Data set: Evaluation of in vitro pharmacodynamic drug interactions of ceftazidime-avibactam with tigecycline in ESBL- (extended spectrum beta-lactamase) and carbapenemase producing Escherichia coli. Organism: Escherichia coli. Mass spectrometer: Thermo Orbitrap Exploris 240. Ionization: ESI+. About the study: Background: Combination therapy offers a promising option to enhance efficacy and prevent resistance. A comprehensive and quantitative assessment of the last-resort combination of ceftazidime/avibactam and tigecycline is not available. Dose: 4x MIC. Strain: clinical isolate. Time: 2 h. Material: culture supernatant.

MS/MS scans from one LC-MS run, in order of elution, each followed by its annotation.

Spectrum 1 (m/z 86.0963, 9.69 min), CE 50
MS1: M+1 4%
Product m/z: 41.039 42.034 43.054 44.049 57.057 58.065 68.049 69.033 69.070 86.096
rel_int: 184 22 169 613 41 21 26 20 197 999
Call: The ion is C5H12N+. May be an in-source fragment.
Annotated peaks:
- 41.039 C3H5+ loss of C2H7N
- 43.054 C3H7+ loss of C2H5N
- 44.049 C2H6N+ loss of C3H6
- 69.070 C5H9+ loss of NH3
- 86.096 C5H12N+ (precursor)

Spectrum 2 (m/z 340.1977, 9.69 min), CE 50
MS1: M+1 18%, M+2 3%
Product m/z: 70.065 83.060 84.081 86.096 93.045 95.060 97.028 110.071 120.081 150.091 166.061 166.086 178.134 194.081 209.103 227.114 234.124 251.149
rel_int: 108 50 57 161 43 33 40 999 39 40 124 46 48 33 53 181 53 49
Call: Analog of Histidinyl-Isoleucine (CCC(C)C(NC(=O)C(N)Cc1c[nH]cn1)C(=O)O); mass difference +71.0371, +C3H5NO. Ion C15H26N5O4+, neutral C15H25N5O4. The scaffold is a hypothesis.
Annotated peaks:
- 70.065 C4H8N+
- 83.060 C4H7N2+
- 84.081 C5H10N+
- 86.096 C5H12N+
- 93.045 C5H5N2+
- 95.060 C5H7N2+
- 110.071 C5H8N3+
- 120.081 C8H10N+
- 166.061 C7H8N3O2+
- 178.134 C10H16N3+
- 209.103 C9H13N4O2+
- 227.114 C9H15N4O3+
- 251.149 C12H19N4O2+ loss of C3H7NO2

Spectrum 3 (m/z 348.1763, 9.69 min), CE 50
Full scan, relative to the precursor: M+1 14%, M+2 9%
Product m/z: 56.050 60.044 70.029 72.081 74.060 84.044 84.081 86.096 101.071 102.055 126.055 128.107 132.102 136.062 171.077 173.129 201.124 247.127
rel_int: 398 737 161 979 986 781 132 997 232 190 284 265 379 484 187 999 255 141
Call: Ion C14H26N3O7+, likely [M+H]+ of C14H25N3O7; structure open.
Annotated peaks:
- 56.050 C3H6N+
- 60.044 C2H6NO+
- 70.029 C3H4NO+
- 72.081 C4H10N+
- 74.060 C3H8NO+
- 84.044 C4H6NO+
- 84.081 C5H10N+
- 86.096 C5H12N+
- 101.071 C4H9N2O+
- 102.055 C4H8NO2+
- 126.055 C6H8NO2+
- 128.107 C7H14NO+
- 132.102 C6H14NO2+
- 171.077 C7H11N2O3+
- 173.129 C8H17N2O2+
- 201.124 C9H17N2O3+

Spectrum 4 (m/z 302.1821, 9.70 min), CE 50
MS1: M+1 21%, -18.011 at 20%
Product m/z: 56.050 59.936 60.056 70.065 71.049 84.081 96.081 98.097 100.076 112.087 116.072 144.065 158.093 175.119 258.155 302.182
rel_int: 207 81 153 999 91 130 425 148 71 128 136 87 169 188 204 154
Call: The ion is C12H24N5O4+. Class: Carboxylic acids and derivatives.
Annotated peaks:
- 56.050 C3H6N+
- 70.065 C4H8N+
- 71.049 C4H7O+
- 84.081 C5H10N+
- 96.081 C6H10N+
- 98.097 C6H12N+
- 100.076 C5H10NO+
- 112.087 C5H10N3+
- 144.065 C6H10NO3+
- 158.093 C6H12N3O2+
- 175.119 C6H15N4O2+
- 258.155 C10H20N5O3+ loss of C2H4O
- 302.182 C12H24N5O4+ (precursor)

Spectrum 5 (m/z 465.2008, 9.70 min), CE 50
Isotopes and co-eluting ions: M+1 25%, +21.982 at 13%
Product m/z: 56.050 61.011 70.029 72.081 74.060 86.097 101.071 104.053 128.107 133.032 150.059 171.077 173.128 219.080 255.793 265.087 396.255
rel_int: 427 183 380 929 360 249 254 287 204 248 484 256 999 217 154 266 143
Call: Ion C18H33N4O8S+, likely [M+H]+ of C18H32N4O8S; structure open. Class: Carboxylic acids and derivatives.
Annotated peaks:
- 56.050 C3H6N+
- 61.011 C2H5S+
- 70.029 C3H4NO+
- 72.081 C4H10N+
- 74.060 C3H8NO+
- 86.097 C5H12N+
- 101.071 C4H9N2O+
- 104.053 C4H10NS+
- 128.107 C7H14NO+
- 133.032 C5H9O2S+
- 150.059 C5H12NO2S+
- 171.077 C7H11N2O3+
- 173.128 C8H17N2O2+
Chance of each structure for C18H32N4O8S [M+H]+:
- CSCCC(NC(=O)C(CC(=O)O)NC(=O)C(NC(=O)C(N)C(C)O)C(C)C)C(=O)O (in silico), p=0.06
- CSCCC(NC(=O)CC(NC(=O)C(NC(=O)C(N)C(C)O)C(C)C)C(=O)O)C(=O)O (in silico), p=0.05
- none of these, p=0.89
